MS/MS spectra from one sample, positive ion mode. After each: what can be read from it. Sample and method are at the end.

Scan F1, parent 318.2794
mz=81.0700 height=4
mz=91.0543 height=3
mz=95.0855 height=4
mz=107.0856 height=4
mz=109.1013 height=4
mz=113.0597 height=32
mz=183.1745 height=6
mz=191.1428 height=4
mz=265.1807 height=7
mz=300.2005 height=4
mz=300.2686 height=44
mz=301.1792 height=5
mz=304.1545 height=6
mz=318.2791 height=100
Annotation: Ion formula C21H36NO+; adduct and structure open. Confidence 1.00. Retention 9.4 min.
Peak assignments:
- 81.0700 C6H9+
- 91.0543 C7H7+
- 95.0855 C7H11+
- 107.0856 C8H11+
- 109.1013 C8H13+
- 183.1745 C12H23O+
- 191.1428 C13H19O+
- 300.2686 C21H34N+ (H2O lost)
- 318.2791 C21H36NO+ precursor

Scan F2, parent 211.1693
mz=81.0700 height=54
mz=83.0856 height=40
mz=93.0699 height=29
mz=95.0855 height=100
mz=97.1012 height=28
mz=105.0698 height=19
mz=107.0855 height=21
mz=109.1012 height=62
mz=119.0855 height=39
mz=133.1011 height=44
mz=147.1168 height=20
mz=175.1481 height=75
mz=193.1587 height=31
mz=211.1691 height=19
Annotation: Level 3: related to the [M+H-H2O]+ ion of 3-hydroxylauric acid, CCCCCCCCCC(O)CC(=O)O, with +C (+12.0000 Da). That gives C13H23O2+. Treat the relationship as a lead only. Retention 9.4 min.
Peak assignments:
- 81.0700 C6H9+
- 83.0856 C6H11+
- 93.0699 C7H9+
- 95.0855 C7H11+
- 97.1012 C7H13+
- 105.0698 C8H9+
- 107.0855 C8H11+
- 109.1012 C8H13+
- 133.1011 C10H13+ (C3H10O2 lost)
- 147.1168 C11H15+ (C2H8O2 lost)
- 175.1481 C13H19+ (2 H2O lost)
- 193.1587 C13H21O+ (H2O lost)
- 211.1691 C13H23O2+ precursor

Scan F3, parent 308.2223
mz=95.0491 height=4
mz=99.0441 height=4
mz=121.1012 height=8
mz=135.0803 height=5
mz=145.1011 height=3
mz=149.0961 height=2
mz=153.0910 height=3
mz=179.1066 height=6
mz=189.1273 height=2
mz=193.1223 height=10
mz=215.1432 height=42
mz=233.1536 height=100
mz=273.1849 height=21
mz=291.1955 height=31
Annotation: Ion formula C18H30NO3+; adduct and structure open. Confidence 1.00. Retention 9.4 min.
Peak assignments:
- 95.0491 C6H7O+
- 99.0441 C5H7O2+
- 135.0803 C9H11O+
- 179.1066 C11H15O2+
- 193.1223 C12H17O2+
- 215.1432 C15H19O+ (C3H11NO2 lost)
- 233.1536 C15H21O2+ (C3H9NO lost)
- 273.1849 C18H25O2+ (H2O + NH3 lost)
- 291.1955 C18H27O3+ (NH3 lost)

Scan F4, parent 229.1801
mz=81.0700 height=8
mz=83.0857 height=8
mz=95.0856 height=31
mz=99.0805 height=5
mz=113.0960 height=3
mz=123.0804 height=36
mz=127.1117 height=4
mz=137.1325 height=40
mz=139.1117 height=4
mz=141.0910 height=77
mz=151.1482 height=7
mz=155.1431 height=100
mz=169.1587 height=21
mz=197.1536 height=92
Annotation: C13H25O3+; most likely C13H24O3 as [M+H]+. No structure assigned. Confidence 0.99. Retention 9.6 min.
Peak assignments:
- 81.0700 C6H9+
- 83.0857 C6H11+
- 95.0856 C7H11+
- 99.0805 C6H11O+
- 123.0804 C8H11O+
- 127.1117 C8H15O+
- 137.1325 C10H17+ (C3H8O3 lost)
- 139.1117 C9H15O+ (C4H10O2 lost)
- 141.0910 C8H13O2+ (C5H12O lost)
- 151.1482 C11H19+ (C2H6O3 lost)
- 155.1431 C10H19O+ (C3H6O2 lost)
- 169.1587 C11H21O+ (C2H4O2 lost)
- 197.1536 C12H21O2+ (CH4O lost)

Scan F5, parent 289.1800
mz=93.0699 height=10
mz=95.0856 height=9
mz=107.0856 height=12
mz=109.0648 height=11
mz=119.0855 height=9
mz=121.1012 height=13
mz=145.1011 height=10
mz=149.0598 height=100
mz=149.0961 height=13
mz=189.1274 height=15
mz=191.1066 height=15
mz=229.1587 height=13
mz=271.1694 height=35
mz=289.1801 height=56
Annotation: Ion formula C18H25O3+; adduct and structure open. Confidence 1.00. Retention 9.4 min.
Peak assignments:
- 93.0699 C7H9+
- 95.0856 C7H11+
- 107.0856 C8H11+
- 109.0648 C7H9O+
- 119.0855 C9H11+
- 145.1011 C11H13+
- 149.0598 C9H9O2+
- 149.0961 C10H13O+
- 189.1274 C13H17O+
- 191.1066 C12H15O2+ (C6H10O lost)
- 229.1587 C16H21O+ (C2H4O2 lost)
- 271.1694 C18H23O2+ (H2O lost)
- 289.1801 C18H25O3+ precursor

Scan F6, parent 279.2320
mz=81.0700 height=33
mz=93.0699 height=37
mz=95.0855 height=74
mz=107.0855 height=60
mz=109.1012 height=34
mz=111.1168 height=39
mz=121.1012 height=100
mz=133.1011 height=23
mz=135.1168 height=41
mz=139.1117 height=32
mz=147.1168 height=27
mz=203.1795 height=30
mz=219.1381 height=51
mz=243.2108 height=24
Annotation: Ion formula C18H31O2+; adduct and structure open. Confidence 1.00. Retention 9.4 min.
Peak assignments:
- 81.0700 C6H9+
- 93.0699 C7H9+
- 95.0855 C7H11+
- 107.0855 C8H11+
- 109.1012 C8H13+
- 111.1168 C8H15+
- 133.1011 C10H13+
- 135.1168 C10H15+
- 139.1117 C9H15O+
- 147.1168 C11H15+
- 203.1795 C15H23+ (C3H8O2 lost)
- 243.2108 C18H27+ (2 H2O lost)

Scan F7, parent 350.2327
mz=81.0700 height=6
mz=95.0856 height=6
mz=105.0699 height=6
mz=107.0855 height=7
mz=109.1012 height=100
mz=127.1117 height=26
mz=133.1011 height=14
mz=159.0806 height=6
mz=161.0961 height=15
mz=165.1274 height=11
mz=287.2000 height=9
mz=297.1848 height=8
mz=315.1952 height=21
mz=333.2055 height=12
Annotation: C20H32NO4+; most likely C20H28O4 as [M+NH4]+. No structure assigned. Confidence 0.99. Retention 9.4 min.
Peak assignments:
- 81.0700 C6H9+
- 95.0856 C7H11+
- 105.0699 C8H9+
- 107.0855 C8H11+
- 109.1012 C8H13+
- 127.1117 C8H15O+
- 133.1011 C10H13+
- 159.0806 C11H11O+
- 161.0961 C11H13O+
- 165.1274 C11H17O+
- 287.2000 C19H27O2+ (CH5NO2 lost)
- 297.1848 C20H25O2+ (2 H2O + NH3 lost)
- 315.1952 C20H27O3+ (H2O + NH3 lost)
- 333.2055 C20H29O4+ (NH3 lost)

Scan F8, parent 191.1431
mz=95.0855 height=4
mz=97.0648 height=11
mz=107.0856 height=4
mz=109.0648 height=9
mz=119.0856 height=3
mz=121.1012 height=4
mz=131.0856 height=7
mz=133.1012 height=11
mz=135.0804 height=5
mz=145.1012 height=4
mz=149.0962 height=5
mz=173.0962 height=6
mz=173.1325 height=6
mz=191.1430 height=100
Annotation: Ion formula C13H19O+; adduct and structure open. Confidence 1.00. Retention 9.3 min.
Peak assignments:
- 95.0855 C7H11+ (C6H8O lost)
- 97.0648 C6H9O+ (C7H10 lost)
- 107.0856 C8H11+ (C5H8O lost)
- 109.0648 C7H9O+ (C6H10 lost)
- 119.0856 C9H11+ (C4H8O lost)
- 131.0856 C10H11+ (C3H8O lost)
- 133.1012 C10H13+ (C3H6O lost)
- 135.0804 C9H11O+ (C4H8 lost)
- 145.1012 C11H13+ (C2H6O lost)
- 149.0962 C10H13O+ (C3H6 lost)
- 173.1325 C13H17+ (H2O lost)
- 191.1430 C13H19O+ precursor

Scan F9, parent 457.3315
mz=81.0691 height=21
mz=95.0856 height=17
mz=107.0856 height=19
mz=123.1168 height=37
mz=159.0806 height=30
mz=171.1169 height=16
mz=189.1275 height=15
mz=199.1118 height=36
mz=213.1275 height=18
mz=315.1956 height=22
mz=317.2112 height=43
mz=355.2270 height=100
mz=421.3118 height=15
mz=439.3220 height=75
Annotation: Ion formula C29H45O4+; adduct and structure open. Confidence 1.00. Retention 9.4 min.
Peak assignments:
- 81.0691 C6H9+
- 95.0856 C7H11+
- 107.0856 C8H11+
- 123.1168 C9H15+
- 159.0806 C11H11O+
- 171.1169 C13H15+
- 189.1275 C13H17O+
- 199.1118 C14H15O+
- 213.1275 C15H17O+
- 315.1956 C20H27O3+
- 317.2112 C20H29O3+
- 355.2270 C23H31O3+
- 439.3220 C29H43O3+ (H2O lost)

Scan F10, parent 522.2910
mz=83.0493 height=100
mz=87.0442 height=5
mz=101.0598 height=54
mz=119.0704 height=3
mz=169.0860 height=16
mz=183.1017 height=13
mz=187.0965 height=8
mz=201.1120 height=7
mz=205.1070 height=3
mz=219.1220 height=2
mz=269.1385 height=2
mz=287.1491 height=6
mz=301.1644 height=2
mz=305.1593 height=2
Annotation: C24H44NO11+; most likely C24H40O11 as [M+NH4]+. No structure assigned. Class: Carboxylic acids and derivatives. Confidence 0.99. Retention 9.5 min.
Peak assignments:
- 83.0493 C5H7O+
- 87.0442 C4H7O2+
- 101.0598 C5H9O2+
- 169.0860 C9H13O3+
- 183.1017 C10H15O3+
- 187.0965 C9H15O4+
- 201.1120 C10H17O4+
- 287.1491 C14H23O6+

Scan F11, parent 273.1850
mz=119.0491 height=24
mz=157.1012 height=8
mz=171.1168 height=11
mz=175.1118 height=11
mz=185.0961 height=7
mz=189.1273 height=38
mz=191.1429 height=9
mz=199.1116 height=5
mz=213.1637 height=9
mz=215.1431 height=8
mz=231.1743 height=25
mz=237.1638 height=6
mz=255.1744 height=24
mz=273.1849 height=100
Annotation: Ion formula C18H25O2+; adduct and structure open. Confidence 0.99. Retention 9.4 min.
Peak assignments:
- 119.0491 C8H7O+
- 157.1012 C12H13+
- 171.1168 C13H15+
- 175.1118 C12H15O+ (C6H10O lost)
- 185.0961 C13H13O+ (C5H12O lost)
- 189.1273 C13H17O+ (C5H8O lost)
- 191.1429 C13H19O+ (C5H6O lost)
- 199.1116 C14H15O+ (C4H10O lost)
- 213.1637 C16H21+ (C2H4O2 lost)
- 215.1431 C15H19O+ (C3H6O lost)
- 231.1743 C16H23O+ (C2H2O lost)
- 237.1638 C18H21+ (2 H2O lost)
- 255.1744 C18H23O+ (H2O lost)
- 273.1849 C18H25O2+ precursor

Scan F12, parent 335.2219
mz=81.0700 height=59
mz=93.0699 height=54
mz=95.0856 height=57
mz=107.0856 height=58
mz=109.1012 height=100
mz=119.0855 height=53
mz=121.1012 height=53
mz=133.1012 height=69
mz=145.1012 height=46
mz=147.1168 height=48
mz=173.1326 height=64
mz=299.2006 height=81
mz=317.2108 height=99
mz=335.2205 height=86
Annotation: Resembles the [M+H-2H2O]+ spectrum of a known compound (CC1CCC2(CO)C(C(=O)O)=CCCC2C1(C)CCC(CO)CCO, m/z 319.2268); the precursor differs by +O. Ion formula C20H31O4+. The scaffold is a hypothesis. Retention 9.7 min.
Peak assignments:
- 81.0700 C6H9+
- 93.0699 C7H9+
- 95.0856 C7H11+
- 107.0856 C8H11+
- 109.1012 C8H13+
- 119.0855 C9H11+
- 133.1012 C10H13+
- 145.1012 C11H13+
- 147.1168 C11H15+
- 173.1326 C13H17+
- 299.2006 C20H27O2+ (2 H2O lost)
- 317.2108 C20H29O3+ (H2O lost)
- 335.2205 C20H31O4+ precursor

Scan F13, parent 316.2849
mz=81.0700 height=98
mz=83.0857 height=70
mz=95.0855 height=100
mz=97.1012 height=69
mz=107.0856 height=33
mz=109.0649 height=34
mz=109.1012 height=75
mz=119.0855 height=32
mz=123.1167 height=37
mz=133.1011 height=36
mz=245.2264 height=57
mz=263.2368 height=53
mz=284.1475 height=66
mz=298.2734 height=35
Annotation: Ion formula C18H38NO3+; adduct and structure open. Confidence 1.00. Retention 9.5 min.
Peak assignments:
- 81.0700 C6H9+
- 83.0857 C6H11+
- 95.0855 C7H11+
- 97.1012 C7H13+
- 107.0856 C8H11+
- 109.0649 C7H9O+
- 109.1012 C8H13+
- 119.0855 C9H11+
- 123.1167 C9H15+
- 133.1011 C10H13+
- 245.2264 C18H29+ (H9NO3 lost)
- 263.2368 C18H31O+ (2 H2O + NH3 lost)
- 298.2734 C18H36NO2+ (H2O lost)

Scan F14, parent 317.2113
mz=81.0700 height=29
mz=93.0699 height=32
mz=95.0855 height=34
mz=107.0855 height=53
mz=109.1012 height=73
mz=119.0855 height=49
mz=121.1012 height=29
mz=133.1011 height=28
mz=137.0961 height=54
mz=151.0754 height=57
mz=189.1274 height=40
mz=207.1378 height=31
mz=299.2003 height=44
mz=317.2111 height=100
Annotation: Ion formula C20H29O3+; adduct and structure open. Confidence 1.00. Retention 9.4 min.
Peak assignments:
- 81.0700 C6H9+
- 93.0699 C7H9+
- 95.0855 C7H11+
- 107.0855 C8H11+
- 109.1012 C8H13+
- 119.0855 C9H11+
- 133.1011 C10H13+
- 137.0961 C9H13O+
- 151.0754 C9H11O2+
- 189.1274 C13H17O+
- 207.1378 C13H19O2+
- 299.2003 C20H27O2+ (H2O lost)
- 317.2111 C20H29O3+ precursor

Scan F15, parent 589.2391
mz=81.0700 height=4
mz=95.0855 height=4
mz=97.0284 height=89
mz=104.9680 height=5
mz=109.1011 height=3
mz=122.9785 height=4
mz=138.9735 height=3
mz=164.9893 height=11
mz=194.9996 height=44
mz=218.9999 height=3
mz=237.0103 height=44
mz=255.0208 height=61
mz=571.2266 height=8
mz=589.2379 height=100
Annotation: Unassigned. Retention 9.4 min.

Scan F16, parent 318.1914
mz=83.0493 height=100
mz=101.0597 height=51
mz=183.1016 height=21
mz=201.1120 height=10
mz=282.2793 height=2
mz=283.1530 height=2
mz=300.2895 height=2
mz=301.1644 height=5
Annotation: Ion formula C15H28NO6+; adduct and structure open. Confidence 1.00. Retention 9.7 min.
Peak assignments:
- 83.0493 C5H7O+
- 101.0597 C5H9O2+
- 183.1016 C10H15O3+
- 201.1120 C10H17O4+
- 301.1644 C15H25O6+ (NH3 lost)

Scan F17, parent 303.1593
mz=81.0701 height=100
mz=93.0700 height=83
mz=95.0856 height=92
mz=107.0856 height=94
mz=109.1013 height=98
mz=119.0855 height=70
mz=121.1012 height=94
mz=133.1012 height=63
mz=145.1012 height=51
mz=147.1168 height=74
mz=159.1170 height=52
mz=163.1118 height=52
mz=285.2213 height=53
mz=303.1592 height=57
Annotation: Ion formula C18H23O4+; adduct and structure open. Confidence 0.99. Retention 9.6 min.
Peak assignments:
- 81.0701 C6H9+
- 93.0700 C7H9+
- 95.0856 C7H11+
- 107.0856 C8H11+
- 109.1013 C8H13+
- 119.0855 C9H11+
- 133.1012 C10H13+
- 145.1012 C11H13+
- 147.1168 C11H15+
- 159.1170 C12H15+
- 163.1118 C11H15O+
- 303.1592 C18H23O4+ precursor

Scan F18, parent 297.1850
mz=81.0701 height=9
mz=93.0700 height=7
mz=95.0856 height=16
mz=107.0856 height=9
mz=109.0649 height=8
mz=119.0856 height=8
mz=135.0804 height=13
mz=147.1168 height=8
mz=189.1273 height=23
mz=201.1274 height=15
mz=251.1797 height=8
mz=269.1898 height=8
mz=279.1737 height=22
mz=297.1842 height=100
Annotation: Ion formula C20H25O2+; adduct and structure open. Confidence 1.00. Retention 9.6 min.
Peak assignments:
- 81.0701 C6H9+
- 93.0700 C7H9+
- 95.0856 C7H11+
- 107.0856 C8H11+
- 109.0649 C7H9O+
- 119.0856 C9H11+
- 135.0804 C9H11O+
- 147.1168 C11H15+
- 189.1273 C13H17O+
- 201.1274 C14H17O+ (C6H8O lost)
- 251.1797 C19H23+ (CH2O2 lost)
- 269.1898 C19H25O+ (CO lost)
- 279.1737 C20H23O+ (H2O lost)
- 297.1842 C20H25O2+ precursor

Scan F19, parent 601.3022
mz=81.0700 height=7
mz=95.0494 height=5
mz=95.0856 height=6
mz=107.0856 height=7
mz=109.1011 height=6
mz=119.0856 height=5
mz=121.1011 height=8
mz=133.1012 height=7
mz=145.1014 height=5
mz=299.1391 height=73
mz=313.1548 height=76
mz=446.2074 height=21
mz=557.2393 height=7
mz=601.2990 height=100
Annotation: C34H41N4O6+; most likely C34H40N4O6 as [M+H]+. No structure assigned. Class: Tetrapyrroles and derivatives. Confidence 0.91. Retention 9.4 min.
Peak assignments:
- 81.0700 C6H9+
- 95.0494 C6H7O+
- 95.0856 C7H11+
- 107.0856 C8H11+
- 109.1011 C8H13+
- 119.0856 C9H11+
- 133.1012 C10H13+
- 145.1014 C11H13+
- 299.1391 C17H19N2O3+
- 313.1548 C18H21N2O3+
- 446.2074 C26H28N3O4+
- 557.2393 C31H33N4O6+ (C3H8 lost)
- 601.2990 C34H41N4O6+ precursor

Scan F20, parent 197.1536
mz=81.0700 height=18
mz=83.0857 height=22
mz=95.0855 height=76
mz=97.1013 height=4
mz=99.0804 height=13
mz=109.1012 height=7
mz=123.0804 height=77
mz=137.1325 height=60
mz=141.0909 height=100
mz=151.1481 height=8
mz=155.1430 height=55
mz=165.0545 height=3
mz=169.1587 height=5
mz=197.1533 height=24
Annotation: Ion formula C12H21O2+; adduct and structure open. Confidence 1.00. Retention 9.6 min.
Peak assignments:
- 81.0700 C6H9+
- 83.0857 C6H11+
- 95.0855 C7H11+
- 99.0804 C6H11O+ (C6H10O lost)
- 109.1012 C8H13+ (C4H8O2 lost)
- 123.0804 C8H11O+ (C4H10O lost)
- 137.1325 C10H17+ (C2H4O2 lost)
- 141.0909 C8H13O2+ (C4H8 lost)
- 151.1481 C11H19+ (CH2O2 lost)
- 155.1430 C10H19O+ (C2H2O lost)
- 169.1587 C11H21O+ (CO lost)
- 197.1533 C12H21O2+ precursor

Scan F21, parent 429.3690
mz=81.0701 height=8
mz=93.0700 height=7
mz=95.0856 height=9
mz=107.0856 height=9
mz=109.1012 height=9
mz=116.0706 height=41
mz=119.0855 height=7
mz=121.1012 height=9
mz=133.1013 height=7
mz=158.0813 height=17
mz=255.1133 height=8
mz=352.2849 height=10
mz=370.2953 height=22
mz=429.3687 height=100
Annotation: Ion formula C24H49N2O4+; adduct and structure open. Confidence 0.95. Retention 9.6 min.
Peak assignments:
- 81.0701 C6H9+
- 93.0700 C7H9+
- 95.0856 C7H11+
- 107.0856 C8H11+
- 109.1012 C8H13+
- 116.0706 C5H10NO2+
- 119.0855 C9H11+
- 133.1013 C10H13+
- 158.0813 C7H12NO3+
- 352.2849 C21H38NO3+ (C3H11NO lost)
- 370.2953 C21H40NO4+ (C3H9N lost)
- 429.3687 C24H49N2O4+ precursor

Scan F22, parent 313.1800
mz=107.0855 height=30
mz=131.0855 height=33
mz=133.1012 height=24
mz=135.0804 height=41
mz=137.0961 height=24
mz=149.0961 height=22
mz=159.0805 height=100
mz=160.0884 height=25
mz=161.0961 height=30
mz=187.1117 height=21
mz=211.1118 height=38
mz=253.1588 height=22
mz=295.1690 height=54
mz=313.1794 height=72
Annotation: Ion formula C20H25O3+; adduct and structure open. Confidence 1.00. Retention 9.6 min.
Peak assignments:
- 107.0855 C8H11+
- 131.0855 C10H11+
- 133.1012 C10H13+
- 135.0804 C9H11O+
- 137.0961 C9H13O+
- 149.0961 C10H13O+
- 159.0805 C11H11O+
- 160.0884 C11H12O+•
- 161.0961 C11H13O+
- 187.1117 C13H15O+
- 211.1118 C15H15O+
- 253.1588 C18H21O+ (C2H4O2 lost)
- 295.1690 C20H23O2+ (H2O lost)
- 313.1794 C20H25O3+ precursor

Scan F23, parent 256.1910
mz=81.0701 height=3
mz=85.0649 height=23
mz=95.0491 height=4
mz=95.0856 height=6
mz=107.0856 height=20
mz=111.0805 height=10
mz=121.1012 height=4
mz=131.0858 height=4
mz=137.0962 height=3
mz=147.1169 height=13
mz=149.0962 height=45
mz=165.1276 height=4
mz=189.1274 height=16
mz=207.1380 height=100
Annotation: C14H26NO3+; most likely C14H22O3 as [M+NH4]+. No structure assigned. Confidence 0.99. Retention 9.5 min.
Peak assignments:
- 85.0649 C5H9O+
- 95.0491 C6H7O+
- 95.0856 C7H11+
- 107.0856 C8H11+
- 111.0805 C7H11O+
- 147.1169 C11H15+
- 189.1274 C13H17O+ (CH9NO2 lost)
- 207.1380 C13H19O2+ (CH7NO lost)

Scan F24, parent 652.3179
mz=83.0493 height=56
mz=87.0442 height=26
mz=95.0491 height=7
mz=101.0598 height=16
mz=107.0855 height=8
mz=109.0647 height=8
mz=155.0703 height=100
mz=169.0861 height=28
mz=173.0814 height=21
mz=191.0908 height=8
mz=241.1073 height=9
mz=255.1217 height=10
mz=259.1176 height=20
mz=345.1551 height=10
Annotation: C29H50NO15+; most likely C29H46O15 as [M+NH4]+. No structure assigned. Confidence 0.96. Retention 9.3 min.
Peak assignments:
- 83.0493 C5H7O+
- 87.0442 C4H7O2+
- 95.0491 C6H7O+
- 101.0598 C5H9O2+
- 107.0855 C8H11+
- 109.0647 C7H9O+
- 155.0703 C8H11O3+
- 169.0861 C9H13O3+
- 173.0814 C8H13O4+
- 191.0908 C8H15O5+
- 241.1073 C12H17O5+
- 255.1217 C13H19O5+
- 259.1176 C12H19O6+
- 345.1551 C16H25O8+

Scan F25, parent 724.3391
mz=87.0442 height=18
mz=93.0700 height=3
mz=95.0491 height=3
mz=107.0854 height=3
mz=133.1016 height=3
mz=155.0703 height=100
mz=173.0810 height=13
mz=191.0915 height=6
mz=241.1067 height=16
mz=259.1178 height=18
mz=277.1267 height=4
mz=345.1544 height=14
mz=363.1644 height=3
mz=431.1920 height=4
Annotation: C32H54NO17+; most likely C32H50O17 as [M+NH4]+. No structure assigned. Confidence 0.97. Retention 9.4 min.
Possible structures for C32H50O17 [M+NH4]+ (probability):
- CC(O)CC(=O)OC(C)CC(=O)OC(C)CC(=O)OC(C)CC(=O)OC(C)CC(=O)OC(C)CC(=O)OC(C)CC(=O)OC(C)CC(=O)O (in silico): 0.24
- other: 0.76
Peak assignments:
- 87.0442 C4H7O2+
- 155.0703 C8H11O3+
- 173.0810 C8H13O4+
- 191.0915 C8H15O5+
- 241.1067 C12H17O5+
- 259.1178 C12H19O6+
- 345.1544 C16H25O8+

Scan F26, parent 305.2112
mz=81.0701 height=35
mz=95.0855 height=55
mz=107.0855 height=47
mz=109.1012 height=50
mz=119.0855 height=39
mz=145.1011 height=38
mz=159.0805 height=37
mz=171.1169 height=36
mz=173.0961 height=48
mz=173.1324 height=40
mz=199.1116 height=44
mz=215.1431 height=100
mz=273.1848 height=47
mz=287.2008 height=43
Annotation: Ion formula C19H29O3+; adduct and structure open. Confidence 1.00. Retention 9.4 min.
Peak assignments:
- 81.0701 C6H9+
- 95.0855 C7H11+
- 107.0855 C8H11+
- 109.1012 C8H13+
- 119.0855 C9H11+
- 145.1011 C11H13+
- 159.0805 C11H11O+
- 171.1169 C13H15+
- 173.0961 C12H13O+
- 173.1324 C13H17+
- 215.1431 C15H19O+ (C4H10O2 lost)
- 273.1848 C18H25O2+ (CH4O lost)
- 287.2008 C19H27O2+ (H2O lost)

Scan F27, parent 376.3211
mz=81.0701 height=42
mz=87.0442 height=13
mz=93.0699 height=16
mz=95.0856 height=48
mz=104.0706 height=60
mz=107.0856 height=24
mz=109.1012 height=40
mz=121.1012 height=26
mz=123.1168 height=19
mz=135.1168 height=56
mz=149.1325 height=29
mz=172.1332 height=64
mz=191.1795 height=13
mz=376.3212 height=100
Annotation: C24H42NO2+; most likely C24H41NO2 as [M+H]+. No structure assigned. Confidence 0.94. Retention 9.8 min.
Peak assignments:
- 81.0701 C6H9+
- 87.0442 C4H7O2+
- 93.0699 C7H9+
- 95.0856 C7H11+
- 104.0706 C4H10NO2+
- 107.0856 C8H11+
- 109.1012 C8H13+
- 123.1168 C9H15+
- 135.1168 C10H15+
- 149.1325 C11H17+
- 172.1332 C9H18NO2+
- 191.1795 C14H23+
- 376.3212 C24H42NO2+ precursor

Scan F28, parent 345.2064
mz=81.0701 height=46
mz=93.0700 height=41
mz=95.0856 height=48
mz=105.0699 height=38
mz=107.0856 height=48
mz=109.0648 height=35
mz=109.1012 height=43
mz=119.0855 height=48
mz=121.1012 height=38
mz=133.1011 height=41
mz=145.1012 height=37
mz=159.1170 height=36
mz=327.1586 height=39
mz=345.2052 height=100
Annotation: Ion formula C21H29O4+; adduct and structure open. Confidence 1.00. Retention 9.5 min.
Peak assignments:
- 81.0701 C6H9+
- 93.0700 C7H9+
- 95.0856 C7H11+
- 105.0699 C8H9+
- 107.0856 C8H11+
- 109.0648 C7H9O+
- 109.1012 C8H13+
- 119.0855 C9H11+
- 133.1011 C10H13+
- 145.1012 C11H13+
- 159.1170 C12H15+
- 345.2052 C21H29O4+ precursor

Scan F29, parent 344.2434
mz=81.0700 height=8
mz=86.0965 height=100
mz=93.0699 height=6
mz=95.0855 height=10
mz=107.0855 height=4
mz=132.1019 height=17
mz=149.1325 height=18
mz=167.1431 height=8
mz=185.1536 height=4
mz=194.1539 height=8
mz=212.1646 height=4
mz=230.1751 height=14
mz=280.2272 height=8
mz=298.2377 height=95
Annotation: C18H34NO5+; most likely C18H33NO5 as [M+H]+. No structure assigned. Confidence 0.96. Retention 9.7 min.
Peak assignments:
- 81.0700 C6H9+
- 86.0965 C5H12N+
- 93.0699 C7H9+
- 95.0855 C7H11+
- 107.0855 C8H11+
- 132.1019 C6H14NO2+
- 149.1325 C11H17+
- 167.1431 C11H19O+
- 194.1539 C12H20NO+
- 212.1646 C12H22NO2+
- 230.1751 C12H24NO3+
- 280.2272 C17H30NO2+ (CH2O2 + H2O lost)
- 298.2377 C17H32NO3+ (CH2O2 lost)

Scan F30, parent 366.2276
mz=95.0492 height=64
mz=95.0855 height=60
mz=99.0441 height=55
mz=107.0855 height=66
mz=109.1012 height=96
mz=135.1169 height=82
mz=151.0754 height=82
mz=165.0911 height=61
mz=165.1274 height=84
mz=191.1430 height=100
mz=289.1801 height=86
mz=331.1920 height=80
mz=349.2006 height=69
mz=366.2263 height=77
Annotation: C20H32NO5+; most likely C20H28O5 as [M+NH4]+. No structure assigned. Confidence 0.99. Retention 9.7 min.
Peak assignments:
- 95.0492 C6H7O+
- 95.0855 C7H11+
- 99.0441 C5H7O2+
- 107.0855 C8H11+
- 109.1012 C8H13+
- 135.1169 C10H15+
- 151.0754 C9H11O2+
- 165.0911 C10H13O2+
- 165.1274 C11H17O+
- 191.1430 C13H19O+
- 289.1801 C18H25O3+ (C2H7NO2 lost)
- 349.2006 C20H29O5+ (NH3 lost)
- 366.2263 C20H32NO5+ precursor

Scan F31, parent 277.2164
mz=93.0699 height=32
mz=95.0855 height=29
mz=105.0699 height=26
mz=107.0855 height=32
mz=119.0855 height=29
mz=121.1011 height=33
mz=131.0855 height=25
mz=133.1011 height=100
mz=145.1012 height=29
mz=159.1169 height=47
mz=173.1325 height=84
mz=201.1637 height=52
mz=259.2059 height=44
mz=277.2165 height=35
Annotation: Ion formula C18H29O2+; adduct and structure open. Confidence 1.00. Retention 9.4 min.
Peak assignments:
- 93.0699 C7H9+
- 95.0855 C7H11+
- 105.0699 C8H9+
- 107.0855 C8H11+
- 119.0855 C9H11+
- 131.0855 C10H11+
- 133.1011 C10H13+
- 145.1012 C11H13+
- 159.1169 C12H15+
- 173.1325 C13H17+
- 201.1637 C15H21+ (C3H8O2 lost)
- 259.2059 C18H27O+ (H2O lost)
- 277.2165 C18H29O2+ precursor

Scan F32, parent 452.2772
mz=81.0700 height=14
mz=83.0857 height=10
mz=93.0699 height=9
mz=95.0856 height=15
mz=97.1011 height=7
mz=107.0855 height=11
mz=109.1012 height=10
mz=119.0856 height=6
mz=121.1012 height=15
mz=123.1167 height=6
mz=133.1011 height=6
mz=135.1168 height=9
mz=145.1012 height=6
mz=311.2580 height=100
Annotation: LPE 16:1, C21H42NO7P, [M+H]+; lysophosphatidylethanolamine by its class-specific fragments. Retention 9.8 min.
Peak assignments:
- 81.0700 C6H9+
- 83.0857 C6H11+
- 93.0699 C7H9+
- 95.0856 C7H11+
- 97.1011 C7H13+
- 107.0855 C8H11+
- 109.1012 C8H13+
- 119.0856 C9H11+
- 123.1167 C9H15+
- 133.1011 C10H13+
- 135.1168 C10H15+
- 145.1012 C11H13+
- 311.2580 C19H35O3+

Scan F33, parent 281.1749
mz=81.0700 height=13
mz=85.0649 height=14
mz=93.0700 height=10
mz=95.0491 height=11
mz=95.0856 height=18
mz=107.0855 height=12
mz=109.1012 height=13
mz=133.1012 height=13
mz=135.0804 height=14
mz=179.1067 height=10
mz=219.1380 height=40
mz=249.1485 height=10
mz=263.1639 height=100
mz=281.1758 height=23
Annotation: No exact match. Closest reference: 5-hydroxyculmorin, CC1(C)C(O)CCC2(C)C3C(O)CC2(C)C(O)C31 ([M+H-H2O]+ 237.1849), shifted by +43.9898 (+CO2). That gives C16H25O4+. Treat the relationship as a lead only. Retention 9.7 min.
Peak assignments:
- 81.0700 C6H9+
- 85.0649 C5H9O+
- 93.0700 C7H9+
- 95.0491 C6H7O+
- 95.0856 C7H11+
- 107.0855 C8H11+
- 109.1012 C8H13+
- 133.1012 C10H13+
- 135.0804 C9H11O+
- 179.1067 C11H15O2+
- 219.1380 C14H19O2+ (C2H6O2 lost)
- 263.1639 C16H23O3+ (H2O lost)
- 281.1758 C16H25O4+ precursor

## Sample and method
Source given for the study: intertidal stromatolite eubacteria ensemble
MS platform: Q Exactive
Preparation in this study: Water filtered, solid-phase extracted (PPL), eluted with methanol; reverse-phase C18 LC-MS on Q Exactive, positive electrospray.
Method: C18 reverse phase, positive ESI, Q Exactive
Site: S10
Setting: stromatolite barrage pool
Material: pool water (dissolved organic matter)
Title: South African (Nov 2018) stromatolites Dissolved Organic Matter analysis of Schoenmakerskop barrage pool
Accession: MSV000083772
